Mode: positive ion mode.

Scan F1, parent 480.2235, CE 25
86.0967; 7 = C5H12N+
251.2010; 4
302.1757; 4 = C18H24NO3+
303.1790; 4
304.1916; 100 = C18H26NO3+
ID: C24H34NO9+; most likely C24H33NO9 as [M+H]+. No structure assigned.

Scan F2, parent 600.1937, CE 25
60.0485; 4
84.0810; 4
85.0285; 6 = C4H5O2+
118.8754; 5
141.0186; 46 = C6H5O4+
159.0293; 19 = C6H7O5+
185.0965; 47 = C13H13O+
231.1020; 100 = C14H15O3+
231.1416; 9
255.1010; 5 = C16H15O3+
303.9601; 5
309.0707; 5
371.7623; 5
389.1246; 8 = C20H21O8+
424.3277; 6
474.1238; 6 = C19H24NO13+
479.5557; 5
497.1594; 5
518.1127; 22
546.3194; 4
ID: C26H34NO15+; most likely C26H30O15 as [M+NH4]+. No structure assigned.

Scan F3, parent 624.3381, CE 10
178.2265; 7
448.3057; 100 = C26H42NO5+
448.3419; 4
583.2089; 5
606.3282; 6 = C32H48NO10+
624.3408; 6 = C32H50NO11+ (precursor)
ID: C32H50NO11+; most likely C32H49NO11 as [M+H]+. No structure assigned. This ion alone may not settle the call.

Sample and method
Study organism: Homo sapiens
Dataset: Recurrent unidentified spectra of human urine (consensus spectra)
